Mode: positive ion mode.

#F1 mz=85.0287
85.029  100 C4H5O2+ precursor / 57.034  13 C3H5O+ (CO lost) / 67.017  3 C4H3O+ (H2O lost) / 67.055  3 / 55.018  2 C3H3O+ (CH2O lost)
Assignment: Ion formula C4H5O2+; adduct and structure open. Retention 218 s.

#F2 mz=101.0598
55.055  100 C4H7+ (CH2O2 lost) / 101.060  89 C5H9O2+ precursor / 83.050  65 C5H7O+ (H2O lost) / 59.050  50 C3H7O+ (C2H2O lost) / 74.061  22 / 74.097  21 / 85.029  7 C4H5O2+ (CH4 lost) / 58.066  6 / 73.065  5 C4H9O+ (CO lost) / 57.071  5 C4H9+ (CO2 lost) / 53.039  4 C4H5+ (CH4O2 lost) / 89.003  4 / 56.965  4 / 72.081  4 / 60.045  3
Assignment: Ion formula C5H9O2+; adduct and structure open. Possibly formed in the source. Retention 218 s.

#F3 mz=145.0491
85.029  100 C4H5O2+ (C2H4O2 lost) / 69.034  59 C4H5O+ (C2H4O3 lost) / 100.112  40 / 97.028  32 C5H5O2+ (CH4O2 lost) / 99.044  26 C5H7O2+ (CH2O2 lost) / 81.070  16 / 109.028  14 C6H5O2+ (2 H2O lost) / 127.039  13 C6H7O3+ (H2O lost) / 81.034  12 C5H5O+ (CH2O2 + H2O lost) / 71.050  12 C4H7O+ (C2H2O3 lost) / 61.029  10 C2H5O2+ (C4H4O2 lost) / 127.112  10 / 145.050  10 C6H9O4+ precursor / 126.972  9 / 55.018  9 C3H3O+ (C3H6O3 lost) / 57.034  8 C3H5O+ (C3H4O3 lost) / 86.032  8 / 108.914  7
Assignment: Ion formula C6H9O4+; adduct and structure open. Retention 220 s.

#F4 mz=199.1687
69.070  100 C5H9+ / 111.117  48 C8H15+ (C4H8O2 lost) / 74.097  16 / 83.086  8 C6H11+ / 69.034  6 C4H5O+ / 55.055  6 C4H7+ / 85.029  5 C4H5O2+ / 100.076  5 / 81.070  4 C6H9+ / 128.951  4 / 86.032  4
Assignment: Ion formula C12H23O2+; adduct and structure open. Retention 225 s.

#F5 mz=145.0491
85.029  100 C4H5O2+ (C2H4O2 lost) / 69.034  61 C4H5O+ (C2H4O3 lost) / 100.112  42 / 97.029  34 C5H5O2+ (CH4O2 lost) / 99.044  30 C5H7O2+ (CH2O2 lost) / 81.034  14 C5H5O+ (CH2O2 + H2O lost) / 127.038  13 C6H7O3+ (H2O lost) / 71.050  12 C4H7O+ (C2H2O3 lost) / 109.028  12 C6H5O2+ (2 H2O lost) / 145.049  11 C6H9O4+ precursor / 57.034  11 C3H5O+ (C3H4O3 lost) / 61.029  10 C2H5O2+ (C4H4O2 lost) / 126.972  8 / 127.112  8 / 55.018  8 C3H3O+ (C3H6O3 lost) / 121.966  7 / 81.070  7 / 109.101  7
Assignment: Ion formula C6H9O4+; adduct and structure open. Retention 230 s.

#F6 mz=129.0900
69.070  100 C5H9+ (C2H4O2 lost) / 83.086  74 C6H11+ (CH2O2 lost) / 55.055  61 C4H7+ (C3H6O2 lost) / 68.998  57 / 71.050  52 C4H7O+ (C3H6O lost) / 84.045  50 / 111.081  43 C7H11O+ (H2O lost) / 83.050  30 C5H7O+ (C2H6O lost) / 88.076  25 / 73.065  24 C4H9O+ (C3H4O lost) / 69.034  21 C4H5O+ (C3H8O lost) / 59.050  19 C3H7O+ (C4H6O lost) / 129.091  17 C7H13O2+ precursor / 101.060  17 C5H9O2+ (C2H4 lost) / 111.117  14 / 111.044  13 / 55.018  12 C3H3O+ (C4H10O lost) / 93.070  11 C7H9+ (2 H2O lost)
Assignment: Likely formula C7H12O2 ([M+H]+, ion C7H13O2+). Retention 215 s.

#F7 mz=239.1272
105.034  100 C7H5O+ / 163.075  80 C10H11O2+ (C3H8O2 lost) / 59.050  36 C3H7O+ / 103.076  11 C5H11O2+ / 193.930  6 / 149.023  5 / 89.060  5 C4H9O2+ / 119.086  4 C9H11+ / 149.060  4 / 91.055  4 / 106.038  4 / 81.070  4 / 107.086  4 / 137.965  3
Assignment: Likely formula C13H18O4 ([M+H]+, ion C13H19O4+). Retention 212 s.
Chance of each structure for C13H18O4 [M+H]+: 2-[2-(2-methoxyethoxy)ethoxy]-1-phenylethanone, COCCOCCOCC(=O)c1ccccc1 (0.14) | 1-(2-hydroxypropoxy)propan-2-yl benzoate, CC(O)COCC(C)OC(=O)c1ccccc1 (0.09) | something else (0.77)

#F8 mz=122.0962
122.096  100 C8H12N+ precursor / 79.055  12 C6H7+ (C2H5N lost) / 81.070  11 C6H9+ (C2H3N lost) / 105.034  4 / 95.049  4 / 86.993  2 / 67.055  2 C5H7+ (C3H5N lost) / 93.057  2 C6H7N+• / 95.086  2 C7H11+ (HCN lost) / 107.073  1 C7H9N+• / 85.946  1 / 94.065  1 C6H8N+ (C2H4 lost) / 105.003  1 / 103.957  1 / 90.023  1 / 68.983  1 / 80.050  1 C5H6N+ (C3H6 lost) / 93.954  1
Assignment: Ion formula C8H12N+; adduct and structure open. Retention 209 s.

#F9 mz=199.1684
69.070  100 C5H9+ / 111.117  52 C8H15+ (C4H8O2 lost) / 74.097  18 / 83.086  7 C6H11+ / 55.055  6 C4H7+ / 100.076  6 / 128.951  5 / 81.070  5 C6H9+ / 107.086  5 C8H11+ (C4H12O2 lost) / 69.034  5 C4H5O+ / 67.055  5 C5H7+ / 95.086  5 C7H11+ / 93.070  4 C7H9+
Assignment: Ion formula C12H23O2+; adduct and structure open. Retention 236 s.

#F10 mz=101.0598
55.055  100 C4H7+ (CH2O2 lost) / 101.060  90 C5H9O2+ precursor / 83.050  78 C5H7O+ (H2O lost) / 59.050  52 C3H7O+ (C2H2O lost) / 74.097  20 / 74.061  16 / 58.066  6 / 57.071  6 C4H9+ (CO2 lost) / 60.045  5 / 73.029  5 C3H5O2+ (C2H4 lost) / 85.029  4 C4H5O2+ (CH4 lost) / 73.065  4 / 53.039  3
Assignment: Ion formula C5H9O2+; adduct and structure open. Retention 229 s.

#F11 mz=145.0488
85.029  100 C4H5O2+ (C2H4O2 lost) / 69.034  58 C4H5O+ (C2H4O3 lost) / 97.029  37 C5H5O2+ (CH4O2 lost) / 99.044  28 C5H7O2+ (CH2O2 lost) / 100.112  20 / 81.034  12 C5H5O+ (CH2O2 + H2O lost) / 127.039  10 C6H7O3+ (H2O lost) / 71.050  10 C4H7O+ (C2H2O3 lost) / 109.029  10 C6H5O2+ (2 H2O lost) / 57.034  9 C3H5O+ (C3H4O3 lost) / 108.914  9 / 145.049  9 C6H9O4+ precursor / 81.070  8 / 55.019  7 C3H3O+ (C3H6O3 lost) / 61.029  7 C2H5O2+ (C4H4O2 lost) / 90.904  7 / 109.101  6 / 99.081  6
Assignment: Ion formula C6H9O4+; adduct and structure open. Retention 199 s.

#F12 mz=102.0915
102.091  100 C5H12NO+ precursor / 74.061  24 C3H8NO+ (C2H4 lost) / 74.097  22 C4H12N+ (CO lost) / 85.029  17 / 60.045  11 C2H6NO+ (C3H6 lost) / 84.960  8 / 58.066  5 C3H8N+ (C2H4O lost) / 57.071  3 C4H9+ (CH3NO lost) / 56.050  3 C3H6N+ (C2H6O lost) / 84.045  2 / 57.034  2 C3H5O+ (C2H7N lost) / 56.965  2
Assignment: Ion formula C5H12NO+; adduct and structure open. Retention 223 s.

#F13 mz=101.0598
55.055  100 C4H7+ (CH2O2 lost) / 101.060  85 C5H9O2+ precursor / 83.050  69 C5H7O+ (H2O lost) / 59.050  49 C3H7O+ (C2H2O lost) / 74.061  16 / 74.097  15 / 57.071  7 C4H9+ (CO2 lost) / 53.039  5 C4H5+ (CH4O2 lost) / 72.082  5 / 58.066  4 / 73.065  4 / 90.027  3 / 55.018  3 / 60.045  3 / 57.034  3 / 73.029  3
Assignment: Likely formula C5H8O2 ([M+H]+, ion C5H9O2+). Retention 239 s.
Chance of each structure for C5H8O2 [M+H]+: Acetylacetone, CC(=O)CC(C)=O (0.35) | 4-Oxopentanal, CC(=O)CCC=O (0.10) | Glutaraldehyde, O=CCCCC=O (0.09) | something else (0.46)

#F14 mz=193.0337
129.018  100 C5H5O4+ (CH2O2 + H2O lost) / 139.002  88 / 111.008  43 C5H3O3+ (CH6O4 lost) / 164.984  41 / 59.050  30 / 157.013  27 C6H5O5+ (2 H2O lost) / 161.059  21 / 68.998  18 C3HO2+ / 119.049  15 / 133.065  11 / 105.070  10 / 120.081  9 / 174.055  7 / 116.963  4 / 101.060  4 / 146.974  3 / 87.044  3 / 135.044  3
Assignment: Level 3: C6H8O7 | [M+H]+ | Citric acid or isomer | O=C(O)CC(O)(CC(=O)O)C(=O)O. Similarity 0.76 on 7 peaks. Retention 210 s.

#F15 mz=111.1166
69.070  100 C5H9+ (C3H6 lost) / 55.055  28 C4H7+ (C4H8 lost) / 93.070  22 / 83.049  18 / 68.998  15 / 88.005  15 / 95.050  14 / 67.055  14 C5H7+ (C3H8 lost) / 91.055  13 / 97.010  6 / 55.019  5 / 83.086  4 / 69.034  4 / 56.965  4 / 94.065  3
Assignment: Ion formula C8H15+; adduct and structure open. Retention 234 s.

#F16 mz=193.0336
129.018  100 C5H5O4+ (CH2O2 + H2O lost) / 139.002  82 / 111.008  46 C5H3O3+ (CH6O4 lost) / 164.984  29 / 157.013  23 C6H5O5+ (2 H2O lost) / 59.050  21 / 119.049  12 / 68.998  11 C3HO2+ / 161.059  5 / 116.963  5 / 146.974  5 / 133.064  4 / 101.060  4
Assignment: Level 3: C6H8O7 | [M+H]+ | Citric acid or isomer | O=C(O)CC(O)(CC(=O)O)C(=O)O. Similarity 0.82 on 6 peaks. Retention 199 s.

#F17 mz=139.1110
83.050  100 C5H7O+ (C4H8 lost) / 139.111  69 C9H15O+ precursor / 93.070  59 C7H9+ (C2H6O lost) / 68.998  56 / 121.101  44 C9H13+ (H2O lost) / 69.070  38 C5H9+ (C4H6O lost) / 81.070  26 C6H9+ (C3H6O lost) / 111.008  23 / 95.086  22 C7H11+ (C2H4O lost) / 97.065  19 C6H9O+ (C3H6 lost) / 79.055  17 C6H7+ (C3H8O lost) / 84.960  13 / 121.028  11 / 69.034  11 C4H5O+ (C5H10 lost) / 98.984  7 / 111.044  6 / 55.019  4 / 116.972  3
Assignment: Ion formula C9H15O+; adduct and structure open. Retention 202 s.

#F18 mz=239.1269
105.034  100 C7H5O+ / 163.075  95 C10H11O2+ (C3H8O2 lost) / 59.050  48 C3H7O+ / 193.930  14 / 103.076  13 C5H11O2+ / 89.060  5 C4H9O2+ / 95.086  5 C7H11+ / 164.079  5 / 91.055  4 C7H7+ / 123.080  4 / 109.101  4 / 198.228  3 / 149.023  3
Assignment: Likely formula C13H18O4 ([M+H]+, ion C13H19O4+). Retention 233 s.
Chance of each structure for C13H18O4 [M+H]+: 2-[2-(2-methoxyethoxy)ethoxy]-1-phenylethanone, COCCOCCOCC(=O)c1ccccc1 (0.14) | 1-(2-hydroxypropoxy)propan-2-yl benzoate, CC(O)COCC(C)OC(=O)c1ccccc1 (0.09) | something else (0.77)

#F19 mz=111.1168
69.070  100 C5H9+ (C3H6 lost) / 55.055  34 C4H7+ (C4H8 lost) / 83.050  22 / 93.070  22 / 68.998  18 / 67.055  15 C5H7+ (C3H8 lost) / 91.055  14 / 88.005  12 / 83.086  11 C6H11+ (C2H4 lost) / 55.019  6 / 69.034  5 / 97.010  4 / 95.049  4 / 89.002  4 / 98.962  3
Assignment: Ion formula C8H15+; adduct and structure open. Retention 224 s.

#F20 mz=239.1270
105.034  100 C7H5O+ / 163.075  79 C10H11O2+ (C3H8O2 lost) / 59.050  35 C3H7O+ / 103.076  10 C5H11O2+ / 193.930  9 / 164.078  4 / 89.060  4 C4H9O2+ / 170.913  4 / 109.101  4 / 91.055  3 / 119.085  3 / 137.963  3
Assignment: Likely formula C13H18O4 ([M+H]+, ion C13H19O4+). Retention 222 s.
Chance of each structure for C13H18O4 [M+H]+: 2-[2-(2-methoxyethoxy)ethoxy]-1-phenylethanone, COCCOCCOCC(=O)c1ccccc1 (0.14) | 1-(2-hydroxypropoxy)propan-2-yl benzoate, CC(O)COCC(C)OC(=O)c1ccccc1 (0.09) | something else (0.77)

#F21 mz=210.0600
129.018  100 C5H5O4+ (CH7NO3 lost) / 139.002  49 / 157.013  30 C6H5O5+ (2 H2O + NH3 lost) / 111.008  21 C5H3O3+ (CH9NO4 lost) / 147.028  13 C5H7O5+ (CH5NO2 lost) / 105.034  7 / 149.060  6 / 175.023  6 C6H7O6+ (H2O + NH3 lost) / 68.998  5 C3HO2+ / 59.050  5
Assignment: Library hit: Citric acid; C6H8O7; [M+NH4]+; O=C(O)CC(O)(CC(=O)O)C(=O)O. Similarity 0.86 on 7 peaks. Retention 227 s.

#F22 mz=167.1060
107.086  100 C8H11+ (C2H4O2 lost) / 123.117  59 C9H15+ (CO2 lost) / 81.070  46 C6H9+ (C4H6O2 lost) / 109.101  39 C8H13+ (C2H2O2 lost) / 151.111  38 / 93.070  37 C7H9+ (C3H6O2 lost) / 109.065  33 C7H9O+ (C3H6O lost) / 95.086  30 C7H11+ (C3H4O2 lost) / 133.101  30 / 69.034  30 C4H5O+ (C6H10O lost) / 123.080  23 C8H11O+ (C2H4O lost) / 128.951  22 / 99.044  20 C5H7O2+ (C5H8 lost) / 57.034  16 C3H5O+ / 117.054  14 / 71.050  13 C4H7O+ (C6H8O lost) / 67.055  13 C5H7+ / 105.070  12 C8H9+ (C2H6O2 lost)
Assignment: Likely formula C10H14O2 ([M+H]+, ion C10H15O2+). Retention 210 s.
Chance of each structure for C10H14O2 [M+H]+: Nepetalactone, CC1=COC(=O)C2C(C)CCC12 (0.07) | Wine lactone, CC1=CC2OC(=O)C(C)C2CC1 (0.04) | something else (0.89)

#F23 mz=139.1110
83.050  100 C5H7O+ (C4H8 lost) / 139.111  63 C9H15O+ precursor / 93.070  53 C7H9+ (C2H6O lost) / 121.101  45 C9H13+ (H2O lost) / 68.998  41 / 69.070  37 C5H9+ (C4H6O lost) / 81.070  24 C6H9+ (C3H6O lost) / 95.086  21 C7H11+ (C2H4O lost) / 97.065  20 C6H9O+ (C3H6 lost) / 111.008  20 / 79.055  15 C6H7+ (C3H8O lost) / 84.960  13 / 121.029  9 / 69.034  9 C4H5O+ (C5H10 lost) / 67.055  7 C5H7+ (C4H8O lost) / 55.018  4 / 111.044  3
Assignment: Ion formula C9H15O+; adduct and structure open. Retention 234 s.

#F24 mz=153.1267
69.034  100 C4H5O+ (C6H12 lost) / 153.127  39 C10H17O+ precursor / 73.065  37 C4H9O+ (C6H8 lost) / 99.044  28 / 135.945  27 / 57.034  23 C3H5O+ (C7H12 lost) / 111.044  21 / 107.086  19 C8H11+ (C2H6O lost) / 78.997  19 / 135.117  19 C10H15+ (H2O lost) / 93.070  17 C7H9+ (C3H8O lost) / 71.050  17 C4H7O+ (C6H10 lost) / 125.060  17 / 106.992  16 / 89.060  15 / 109.101  15 C8H13+ (C2H4O lost) / 97.008  14 / 107.951  13
Assignment: Ion formula C10H17O+; adduct and structure open. Retention 231 s.

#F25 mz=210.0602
129.018  100 C5H5O4+ (CH7NO3 lost) / 139.002  49 / 157.013  27 C6H5O5+ (2 H2O + NH3 lost) / 111.008  23 C5H3O3+ (CH9NO4 lost) / 147.029  15 C5H7O5+ (CH5NO2 lost) / 149.059  8 / 175.023  7 C6H7O6+ (H2O + NH3 lost) / 59.050  5 / 105.034  4 / 130.022  3
Assignment: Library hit: Citric acid; C6H8O7; [M+NH4]+; O=C(O)CC(O)(CC(=O)O)C(=O)O. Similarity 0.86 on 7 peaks. Retention 216 s.

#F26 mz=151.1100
73.065  100 C4H9O+ (C6H6 lost) / 89.060  67 / 135.101  40 / 109.065  25 C7H9O+ (C3H6 lost) / 107.086  25 C8H11+ (C2H4O lost) / 151.111  17 C10H15O+ precursor / 117.091  17 / 59.050  16 C3H7O+ (C7H8 lost) / 132.958  10 / 109.101  10 C8H13+ (C2H2O lost) / 93.070  9 C7H9+ (C3H6O lost) / 110.061  8 / 133.101  7 C10H13+ (H2O lost) / 81.070  7 C6H9+ (C4H6O lost) / 105.070  6 C8H9+ (C2H6O lost) / 123.080  5 C8H11O+ (C2H4 lost) / 123.117  5 C9H15+ (CO lost) / 95.086  5 C7H11+ (C3H4O lost)
Assignment: Ion formula C10H15O+; adduct and structure open. Retention 233 s.

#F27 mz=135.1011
73.065  100 C4H9O+ (C2H6O2 lost) / 89.060  19 C4H9O2+ (C2H6O lost) / 95.049  7 / 107.049  5 / 69.034  4 C4H5O+ (C2H10O2 lost) / 57.034  3 / 59.050  3 / 117.091  3
Assignment: Ion formula C6H15O3+; adduct and structure open. Likely class: Organooxygen compounds. Retention 221 s.

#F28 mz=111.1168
69.070  100 C5H9+ (C3H6 lost) / 93.070  23 / 55.055  23 C4H7+ (C4H8 lost) / 68.998  19 / 83.050  19 / 67.055  10 C5H7+ (C3H8 lost) / 88.005  10 / 95.049  7 / 91.055  7 / 55.018  5 / 97.010  5 / 79.945  4 / 83.086  4
Assignment: Ion formula C8H15+; adduct and structure open. Retention 213 s.

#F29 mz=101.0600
55.055  100 C4H7+ (CH2O2 lost) / 101.060  75 C5H9O2+ precursor / 83.049  71 C5H7O+ (H2O lost) / 59.050  51 C3H7O+ (C2H2O lost) / 74.060  20 / 74.097  12 / 57.070  6 C4H9+ (CO2 lost) / 73.029  5 C3H5O2+ (C2H4 lost) / 73.065  4 C4H9O+ (CO lost) / 53.039  4 C4H5+ (CH4O2 lost) / 55.018  3
Assignment: Ion formula C5H9O2+; adduct and structure open. Possibly formed in the source. Retention 208 s.

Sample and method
Organisms in the study include: Bacteria, Fungi
MS platform: Q Exactive Plus
Run details: material: building material coupon swab; setting: high humidity chamber (94% relative humidity)
Project: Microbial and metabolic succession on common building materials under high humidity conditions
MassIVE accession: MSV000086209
